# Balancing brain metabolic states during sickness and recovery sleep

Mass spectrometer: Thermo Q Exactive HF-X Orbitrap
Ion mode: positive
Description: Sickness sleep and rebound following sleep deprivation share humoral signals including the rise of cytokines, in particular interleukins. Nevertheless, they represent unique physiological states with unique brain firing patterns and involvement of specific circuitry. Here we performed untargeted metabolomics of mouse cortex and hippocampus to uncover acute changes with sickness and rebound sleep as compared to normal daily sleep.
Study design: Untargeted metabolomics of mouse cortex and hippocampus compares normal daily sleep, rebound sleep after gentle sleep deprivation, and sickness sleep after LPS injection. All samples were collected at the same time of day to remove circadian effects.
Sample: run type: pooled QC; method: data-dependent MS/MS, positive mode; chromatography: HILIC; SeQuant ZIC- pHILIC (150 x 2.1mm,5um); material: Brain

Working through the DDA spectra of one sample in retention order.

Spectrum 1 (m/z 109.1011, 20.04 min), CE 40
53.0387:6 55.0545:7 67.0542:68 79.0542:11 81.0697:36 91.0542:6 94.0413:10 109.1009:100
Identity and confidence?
Composition C8H13+; not identified further.
Peak assignments: 53.0387 = C4H5+ loss of C4H8 | 55.0545 = C4H7+ loss of C4H6 | 67.0542 = C5H7+ loss of C3H6 | 79.0542 = C6H7+ loss of C2H6 | 81.0697 = C6H9+ loss of C2H4 | 109.1009 = C8H13+ (precursor)

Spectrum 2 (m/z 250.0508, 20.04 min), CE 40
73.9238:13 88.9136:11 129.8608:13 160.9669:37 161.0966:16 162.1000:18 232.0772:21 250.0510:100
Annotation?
Unknown.

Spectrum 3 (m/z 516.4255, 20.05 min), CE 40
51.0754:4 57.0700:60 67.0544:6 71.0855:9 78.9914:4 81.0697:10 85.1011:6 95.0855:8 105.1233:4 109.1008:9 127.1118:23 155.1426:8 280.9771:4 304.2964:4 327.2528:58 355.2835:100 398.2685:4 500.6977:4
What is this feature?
C29H58NO6+; most likely C29H54O6 as [M+NH4]+. No structure assigned. Class: Glycerolipids.
Peak assignments: 57.0700 = C4H9+ | 67.0544 = C5H7+ | 71.0855 = C5H11+ | 81.0697 = C6H9+ | 85.1011 = C6H13+ | 95.0855 = C7H11+ | 109.1008 = C8H13+ | 127.1118 = C8H15O+ | 155.1426 = C10H19O+ | 327.2528 = C19H35O4+ | 355.2835 = C21H39O4+

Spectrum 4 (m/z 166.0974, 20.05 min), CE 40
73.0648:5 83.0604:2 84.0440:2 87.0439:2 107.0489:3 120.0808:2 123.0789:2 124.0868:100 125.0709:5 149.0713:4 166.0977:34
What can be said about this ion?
C8H12N3O+; most likely C8H11N3O as [M+H]+. No structure assigned.
Peak assignments: 73.0648 = C4H9O+ loss of C4H3N3 | 124.0868 = C6H10N3+ loss of C2H2O | 125.0709 = C6H9N2O+ loss of C2H3N | 166.0977 = C8H12N3O+ (precursor)

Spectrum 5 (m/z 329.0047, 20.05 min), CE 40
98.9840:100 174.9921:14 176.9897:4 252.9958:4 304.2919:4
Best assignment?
No annotation.

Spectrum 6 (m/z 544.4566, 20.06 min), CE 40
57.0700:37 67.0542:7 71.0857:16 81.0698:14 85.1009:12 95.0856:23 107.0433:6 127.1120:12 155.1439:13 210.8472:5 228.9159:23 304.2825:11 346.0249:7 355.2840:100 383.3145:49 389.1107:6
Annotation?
C31H62NO6+; most likely C31H58O6 as [M+NH4]+. No structure assigned. Class: Glycerolipids.
Peak assignments: 57.0700 = C4H9+ | 67.0542 = C5H7+ | 71.0857 = C5H11+ | 81.0698 = C6H9+ | 85.1009 = C6H13+ | 95.0856 = C7H11+ | 127.1120 = C8H15O+ | 355.2840 = C21H39O4+ | 383.3145 = C23H43O4+

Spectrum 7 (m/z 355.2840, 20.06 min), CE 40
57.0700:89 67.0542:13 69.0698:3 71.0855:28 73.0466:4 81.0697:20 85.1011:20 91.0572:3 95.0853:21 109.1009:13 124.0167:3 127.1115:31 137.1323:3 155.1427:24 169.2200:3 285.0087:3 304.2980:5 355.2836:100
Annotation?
Composition C21H39O4+; not identified further. May be an in-source fragment.
Peak assignments: 57.0700 = C4H9+ | 67.0542 = C5H7+ | 71.0855 = C5H11+ | 81.0697 = C6H9+ | 85.1011 = C6H13+ | 95.0853 = C7H11+ | 109.1009 = C8H13+ | 127.1115 = C8H15O+ | 155.1427 = C10H19O+ | 355.2836 = C21H39O4+ (precursor)

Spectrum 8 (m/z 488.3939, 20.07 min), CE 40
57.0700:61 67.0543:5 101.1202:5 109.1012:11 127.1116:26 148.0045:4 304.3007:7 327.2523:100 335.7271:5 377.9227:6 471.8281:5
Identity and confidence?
Composition C27H54NO6+; not identified further. Class: Glycerolipids.
Peak assignments: 57.0700 = C4H9+ | 67.0543 = C5H7+ | 109.1012 = C8H13+ | 127.1116 = C8H15O+ | 327.2523 = C19H35O4+

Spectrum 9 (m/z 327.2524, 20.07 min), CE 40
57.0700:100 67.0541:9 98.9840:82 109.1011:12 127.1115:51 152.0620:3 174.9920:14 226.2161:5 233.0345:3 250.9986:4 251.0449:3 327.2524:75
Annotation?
Composition C19H35O4+; not identified further. May be an in-source fragment.
Peak assignments: 57.0700 = C4H9+ | 67.0541 = C5H7+ | 109.1011 = C8H13+ | 127.1115 = C8H15O+ | 327.2524 = C19H35O4+ (precursor)

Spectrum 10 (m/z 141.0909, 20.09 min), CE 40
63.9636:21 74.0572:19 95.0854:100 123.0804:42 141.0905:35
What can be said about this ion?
Composition C8H13O2+; not identified further.
Peak assignments: 95.0854 = C7H11+ loss of CH2O2 | 123.0804 = C8H11O+ loss of H2O | 141.0905 = C8H13O2+ (precursor)

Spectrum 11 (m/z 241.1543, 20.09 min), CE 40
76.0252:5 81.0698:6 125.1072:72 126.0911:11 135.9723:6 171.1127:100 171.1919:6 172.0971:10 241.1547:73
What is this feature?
Composition C12H21N2O3+; not identified further. Class: Carboxylic acids and derivatives.
Peak assignments: 81.0698 = C6H9+ | 125.1072 = C7H13N2+ | 126.0911 = C7H12NO+ | 171.1127 = C8H15N2O2+ loss of C4H6O | 172.0971 = C8H14NO3+ loss of C4H7N | 241.1547 = C12H21N2O3+ (precursor)

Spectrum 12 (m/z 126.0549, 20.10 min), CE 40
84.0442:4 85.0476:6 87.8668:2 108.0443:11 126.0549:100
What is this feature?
Composition C6H8NO2+; not identified further.
Peak assignments: 84.0442 = C4H6NO+ loss of C2H2O | 108.0443 = C6H6NO+ loss of H2O | 126.0549 = C6H8NO2+ (precursor)
Chance of each structure for C6H7NO2 [M+H]+: 4-hydroxy-1,3-dihydroazepin-2-one, O=C1CC(O)=CC=CN1 (6%) | 6-(hydroxymethyl)pyridin-3-ol, OCc1ccc(O)cn1 (4%) | none of these (90%)
